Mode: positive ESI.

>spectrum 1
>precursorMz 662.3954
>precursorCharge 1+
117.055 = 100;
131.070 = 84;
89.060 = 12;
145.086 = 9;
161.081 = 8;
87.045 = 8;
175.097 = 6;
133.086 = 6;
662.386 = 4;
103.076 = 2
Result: Ion C29H60NO15+, likely [M+NH4]+ of C29H56O15; structure open. Class: Carboxylic acids and derivatives. tR 7.3 min.
Structure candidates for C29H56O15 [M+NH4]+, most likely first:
  CCOC(=O)CCOCCOCCOCCOCCOCCOCCOCCOCCOCCOCCOCCC(=O)OC (8%)
  COC(=O)COCCOCCOCCOCCOCCOCCOCCOCCOCCOCCOCC(=O)OC(C)(C)C (7%)
  something else (85%)
Peaks:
  87.045 C4H7O2+
  89.060 C4H9O2+
  117.055 C5H9O3+
  131.070 C6H11O3+
  133.086 C6H13O3+
  145.086 C7H13O3+
  161.081 C7H13O4+
  175.097 C8H15O4+

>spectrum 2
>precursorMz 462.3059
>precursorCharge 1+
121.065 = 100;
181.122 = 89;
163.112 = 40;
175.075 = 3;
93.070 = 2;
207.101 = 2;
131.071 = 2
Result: Best ion formula, uncertain: C23H44NO8+. This ion alone may not settle the call. tR 7.8 min.
Peaks:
  121.065 C8H9O+
  163.112 C11H15O+
  181.122 C11H17O2+

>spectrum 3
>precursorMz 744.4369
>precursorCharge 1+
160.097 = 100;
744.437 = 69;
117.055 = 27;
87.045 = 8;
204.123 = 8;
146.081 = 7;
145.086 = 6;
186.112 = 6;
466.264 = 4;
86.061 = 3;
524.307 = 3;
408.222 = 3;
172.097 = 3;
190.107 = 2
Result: Level 4: C34H66NO16+. tR 7.9 min.
Peaks:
  87.045 C4H7O2+
  117.055 C5H9O3+
  145.086 C7H13O3+
  146.081 C6H12NO3+
  160.097 C7H14NO3+
  186.112 C9H16NO3+
  204.123 C9H18NO4+
  466.264 C21H40NO10+
  744.437 precursor

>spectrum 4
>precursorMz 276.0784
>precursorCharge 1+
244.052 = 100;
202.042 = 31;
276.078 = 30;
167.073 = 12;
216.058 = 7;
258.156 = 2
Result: Ion C15H15ClNO2+, likely [M+H]+ of C15H14ClNO2; structure open. tR 8.0 min.
Structure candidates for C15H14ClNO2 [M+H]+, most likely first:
  methyl 3-(4-chlorophenyl)-3-pyridin-2-ylpropanoate, COC(=O)CC(c1ccc(Cl)cc1)c1ccccn1 (in silico) (20%)
  something else (80%)
Peaks:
  167.073 C12H9N+•
  202.042 C12H9ClN+ (C3H6O2 lost)
  216.058 C13H11ClN+ (C2H4O2 lost)
  244.052 C14H11ClNO+ (CH4O lost)
  276.078 precursor

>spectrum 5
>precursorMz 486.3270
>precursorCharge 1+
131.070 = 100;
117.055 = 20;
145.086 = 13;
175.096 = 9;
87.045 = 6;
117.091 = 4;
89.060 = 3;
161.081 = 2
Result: Ion C22H48NO10+, likely [M+NH4]+ of C22H44O10; structure open. tR 7.0 min.
Structure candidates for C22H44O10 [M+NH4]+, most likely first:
  COCCOCCOCCOCCOCCOCCOCCOCCC(=O)OC(C)(C)C (18%)
  CCCCOCCOCCOCCOCCOCCOCCOCCOCCC(=O)OC (9%)
  CCOC(=O)CCOCCOCCOCCOCCOCCOCCOCCOC(C)C (8%)
  something else (65%)
Peaks:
  87.045 C4H7O2+
  117.055 C5H9O3+
  131.070 C6H11O3+
  145.086 C7H13O3+
  175.096 C8H15O4+

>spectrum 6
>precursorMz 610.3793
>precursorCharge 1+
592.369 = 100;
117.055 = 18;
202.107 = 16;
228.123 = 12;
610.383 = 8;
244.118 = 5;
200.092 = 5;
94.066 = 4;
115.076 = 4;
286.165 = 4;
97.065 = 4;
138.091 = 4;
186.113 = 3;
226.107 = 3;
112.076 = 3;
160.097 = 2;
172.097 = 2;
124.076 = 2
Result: C29H56NO12+ fits the precursor and fragments; [M+H]+ of C29H55NO12. Structure not assigned. tR 7.1 min.
Peaks:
  94.066 C6H8N+
  117.055 C5H9O3+
  200.092 C9H14NO4+
  202.107 C9H16NO4+
  228.123 C11H18NO4+
  244.118 C11H18NO5+
  592.369 C29H54NO11+ (H2O lost)
  610.383 precursor

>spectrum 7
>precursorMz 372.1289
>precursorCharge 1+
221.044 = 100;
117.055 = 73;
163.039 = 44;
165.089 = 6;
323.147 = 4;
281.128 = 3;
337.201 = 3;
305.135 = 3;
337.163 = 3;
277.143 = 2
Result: Ion C16H22NO9+, likely [M+NH4]+ of C16H18O9; structure open. tR 7.5 min.
Peaks:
  117.055 C5H9O3+
  163.039 C9H7O3+
  221.044 C11H9O5+

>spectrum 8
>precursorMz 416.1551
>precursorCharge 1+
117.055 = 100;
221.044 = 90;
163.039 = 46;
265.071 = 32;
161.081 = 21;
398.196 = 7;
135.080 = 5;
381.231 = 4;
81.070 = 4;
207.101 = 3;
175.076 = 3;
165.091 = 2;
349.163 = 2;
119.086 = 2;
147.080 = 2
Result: Ion C18H26NO10+, likely [M+NH4]+ of C18H22O10; structure open. tR 7.6 min.
Peaks:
  117.055 C5H9O3+
  135.080 C9H11O+
  161.081 C7H13O4+
  163.039 C9H7O3+
  221.044 C11H9O5+
  265.071 C13H13O6+

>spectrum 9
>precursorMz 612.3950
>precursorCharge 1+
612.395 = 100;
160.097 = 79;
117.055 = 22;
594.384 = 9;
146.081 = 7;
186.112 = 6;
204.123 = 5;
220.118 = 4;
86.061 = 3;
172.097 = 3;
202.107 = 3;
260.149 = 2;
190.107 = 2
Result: Best formula C29H57NO12 as [M+H]+; not identified further. tR 7.3 min.
Peaks:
  86.061 C4H8NO+
  117.055 C5H9O3+
  146.081 C6H12NO3+
  160.097 C7H14NO3+
  172.097 C8H14NO3+
  186.112 C9H16NO3+
  204.123 C9H18NO4+
  220.118 C9H18NO5+
  594.384 C29H56NO11+ (H2O lost)
  612.395 precursor

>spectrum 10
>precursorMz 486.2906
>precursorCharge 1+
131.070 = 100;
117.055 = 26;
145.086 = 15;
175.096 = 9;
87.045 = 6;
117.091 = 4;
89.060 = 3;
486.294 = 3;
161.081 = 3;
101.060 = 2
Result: Ion C21H44NO11+, likely [M+NH4]+ of C21H40O11; structure open. Class: Carboxylic acids and derivatives. tR 7.0 min.
Structure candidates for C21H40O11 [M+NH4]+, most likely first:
  CCOC(=O)CCOCCOCCOCCOCCOCCOCCOCCC(=O)OC (5%)
  COC(=O)COCCOCCOCCOCCOCCOCCOCC(=O)OC(C)(C)C (5%)
  something else (90%)
Peaks:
  87.045 C4H7O2+
  117.055 C5H9O3+
  117.091 C6H13O2+
  131.070 C6H11O3+
  145.086 C7H13O3+
  175.096 C8H15O4+
  486.294 precursor

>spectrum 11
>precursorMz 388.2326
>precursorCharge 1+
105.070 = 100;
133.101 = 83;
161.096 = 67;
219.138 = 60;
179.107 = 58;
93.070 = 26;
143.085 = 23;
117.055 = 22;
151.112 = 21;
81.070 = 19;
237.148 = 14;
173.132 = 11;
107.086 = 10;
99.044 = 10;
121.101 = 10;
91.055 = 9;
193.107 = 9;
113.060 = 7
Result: Ion C19H34NO7+, likely [M+NH4]+ of C19H30O7; structure open. tR 7.7 min.
Peaks:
  81.070 C6H9+
  91.055 C7H7+
  93.070 C7H9+
  99.044 C5H7O2+
  105.070 C8H9+
  107.086 C8H11+
  113.060 C6H9O2+
  117.055 C5H9O3+
  121.101 C9H13+
  133.101 C10H13+
  143.085 C11H11+
  151.112 C10H15O+
  161.096 C11H13O+
  173.132 C13H17+
  179.107 C11H15O2+
  193.107 C8H17O5+
  237.148 C14H21O3+

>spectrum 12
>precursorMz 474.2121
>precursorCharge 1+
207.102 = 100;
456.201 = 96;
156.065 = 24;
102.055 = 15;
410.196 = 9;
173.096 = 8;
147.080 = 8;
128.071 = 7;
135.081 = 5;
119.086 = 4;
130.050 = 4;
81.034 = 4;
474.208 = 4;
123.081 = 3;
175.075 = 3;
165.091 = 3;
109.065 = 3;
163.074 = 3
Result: Best ion formula, uncertain: C25H32NO8+. tR 7.4 min.
Peaks:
  102.055 C4H8NO2+
  119.086 C9H11+
  128.071 C6H10NO2+
  130.050 C5H8NO3+
  135.081 C9H11O+
  147.080 C10H11O+
  156.065 C7H10NO3+
  173.096 C12H13O+
  207.102 C12H15O3+
  410.196 C24H28NO5+ (CH2O2 + H2O lost)
  456.201 C25H30NO7+ (H2O lost)
  474.208 precursor

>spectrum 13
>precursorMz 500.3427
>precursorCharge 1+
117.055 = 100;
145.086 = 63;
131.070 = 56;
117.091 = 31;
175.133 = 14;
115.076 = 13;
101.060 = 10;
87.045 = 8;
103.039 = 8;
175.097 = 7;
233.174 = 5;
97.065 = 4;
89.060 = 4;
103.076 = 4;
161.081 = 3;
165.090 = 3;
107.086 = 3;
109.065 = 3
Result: Ion C23H50NO10+, likely [M+NH4]+ of C23H46O10; structure open. tR 7.3 min.
Peaks:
  87.045 C4H7O2+
  97.065 C6H9O+
  101.060 C5H9O2+
  103.039 C4H7O3+
  115.076 C6H11O2+
  117.055 C5H9O3+
  117.091 C6H13O2+
  131.070 C6H11O3+
  145.086 C7H13O3+
  175.097 C8H15O4+
  175.133 C9H19O3+
  233.174 C12H25O4+

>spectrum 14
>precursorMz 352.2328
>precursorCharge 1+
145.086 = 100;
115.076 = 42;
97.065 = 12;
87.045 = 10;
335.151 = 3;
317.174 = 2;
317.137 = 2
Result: Ion C16H34NO7+, likely [M+NH4]+ of C16H30O7; structure open. tR 7.0 min.
Peaks:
  87.045 C4H7O2+
  97.065 C6H9O+
  115.076 C6H11O2+
  145.086 C7H13O3+

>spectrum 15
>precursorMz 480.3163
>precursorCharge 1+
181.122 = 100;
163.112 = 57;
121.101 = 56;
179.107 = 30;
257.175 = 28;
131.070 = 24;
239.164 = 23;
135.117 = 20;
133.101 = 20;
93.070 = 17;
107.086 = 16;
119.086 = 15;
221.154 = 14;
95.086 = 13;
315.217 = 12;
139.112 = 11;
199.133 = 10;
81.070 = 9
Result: Ion C23H46NO9+, likely [M+NH4]+ of C23H42O9; structure open. tR 7.7 min.
Peaks:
  81.070 C6H9+
  93.070 C7H9+
  95.086 C7H11+
  107.086 C8H11+
  119.086 C9H11+
  121.101 C9H13+
  131.070 C6H11O3+
  133.101 C10H13+
  135.117 C10H15+
  139.112 C9H15O+
  163.112 C11H15O+
  179.107 C11H15O2+
  181.122 C11H17O2+
  199.133 C11H19O3+
  221.154 C14H21O2+
  239.164 C14H23O3+
  257.175 C14H25O4+
  315.217 C17H31O5+

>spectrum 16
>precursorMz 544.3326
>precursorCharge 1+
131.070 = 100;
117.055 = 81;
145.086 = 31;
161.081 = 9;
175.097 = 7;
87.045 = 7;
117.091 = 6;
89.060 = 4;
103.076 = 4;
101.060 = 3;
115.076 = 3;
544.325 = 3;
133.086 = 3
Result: Ion C24H50NO12+, likely [M+NH4]+ of C24H46O12; structure open. tR 7.9 min.
Peaks:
  87.045 C4H7O2+
  89.060 C4H9O2+
  117.055 C5H9O3+
  117.091 C6H13O2+
  131.070 C6H11O3+
  145.086 C7H13O3+
  161.081 C7H13O4+
  175.097 C8H15O4+

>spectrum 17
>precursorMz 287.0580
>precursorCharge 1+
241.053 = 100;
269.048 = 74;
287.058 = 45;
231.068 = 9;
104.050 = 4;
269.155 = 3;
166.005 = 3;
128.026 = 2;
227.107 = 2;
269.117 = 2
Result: [M+H]+ of Oxazepam (C15H11ClN2O2); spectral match. O=C1Nc2ccc(Cl)cc2C(c2ccccc2)=NC1O. Belongs to Organoheterocyclic compounds / Benzodiazepines. tR 7.2 min.
Peaks:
  104.050 C7H6N+
  128.026 C6H7ClN+
  166.005 C8H5ClNO+
  231.068 C13H12ClN2+ (C2O2 lost)
  241.053 C14H10ClN2+ (CH2O2 lost)
  269.048 C15H10ClN2O+ (H2O lost)
  287.058 precursor

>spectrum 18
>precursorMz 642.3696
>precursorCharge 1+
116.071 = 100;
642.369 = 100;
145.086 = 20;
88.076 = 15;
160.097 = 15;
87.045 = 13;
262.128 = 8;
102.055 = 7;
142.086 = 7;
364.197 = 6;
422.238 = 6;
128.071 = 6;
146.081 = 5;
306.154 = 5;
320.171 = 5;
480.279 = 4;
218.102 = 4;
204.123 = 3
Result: Level 4: C29H56NO14+. tR 7.3 min.
Peaks:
  87.045 C4H7O2+
  88.076 C4H10NO+
  102.055 C4H8NO2+
  116.071 C5H10NO2+
  128.071 C6H10NO2+
  142.086 C7H12NO2+
  145.086 C7H13O3+
  146.081 C6H12NO3+
  160.097 C7H14NO3+
  262.128 C11H20NO6+
  306.154 C13H24NO7+
  320.171 C14H26NO7+
  364.197 C16H30NO8+
  422.238 C19H36NO9+
  642.369 precursor

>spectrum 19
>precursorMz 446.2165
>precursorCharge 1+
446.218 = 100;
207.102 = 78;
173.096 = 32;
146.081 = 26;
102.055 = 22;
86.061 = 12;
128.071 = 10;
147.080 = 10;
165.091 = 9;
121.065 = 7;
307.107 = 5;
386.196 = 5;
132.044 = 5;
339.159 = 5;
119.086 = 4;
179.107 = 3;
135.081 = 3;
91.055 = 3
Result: Composition C24H32NO7+; not identified further. Class: Benzene and substituted derivatives. tR 7.7 min.
Peaks:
  86.061 C4H8NO+
  91.055 C7H7+
  102.055 C4H8NO2+
  119.086 C9H11+
  121.065 C8H9O+
  128.071 C6H10NO2+
  132.044 C8H6NO+
  135.081 C9H11O+
  146.081 C6H12NO3+
  147.080 C10H11O+
  165.091 C10H13O2+
  173.096 C12H13O+
  179.107 C11H15O2+
  207.102 C12H15O3+
  339.159 C21H23O4+
  386.196 C22H28NO5+ (C2H4O2 lost)
  446.218 precursor

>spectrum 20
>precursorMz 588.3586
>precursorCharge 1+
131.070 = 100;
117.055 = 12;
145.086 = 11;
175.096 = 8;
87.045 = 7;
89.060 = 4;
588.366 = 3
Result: Ion C26H54NO13+, likely [M+NH4]+ of C26H50O13; structure open. Class: Carboxylic acids and derivatives. tR 7.7 min.
Structure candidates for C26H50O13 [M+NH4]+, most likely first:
  CCOC(=O)CCOCCOCCOCCOCCOCCOCCOCCOCCOCCC(=O)OCC (13%)
  COC(=O)CCOCCOCCOCCOCCOCCOCCOCCOCCOCC(=O)OC(C)(C)C (9%)
  something else (78%)
Peaks:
  87.045 C4H7O2+
  117.055 C5H9O3+
  131.070 C6H11O3+
  145.086 C7H13O3+
  175.096 C8H15O4+
  588.366 precursor

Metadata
Source given for the study: environmental samples
MS platform: Q Exactive
Preparation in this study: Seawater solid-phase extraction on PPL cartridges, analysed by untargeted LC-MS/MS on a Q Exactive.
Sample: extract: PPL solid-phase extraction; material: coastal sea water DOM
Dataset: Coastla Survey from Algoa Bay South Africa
Tags: DOM, South Africa, Algoa Bay, Environmental Metabolomics, NTS
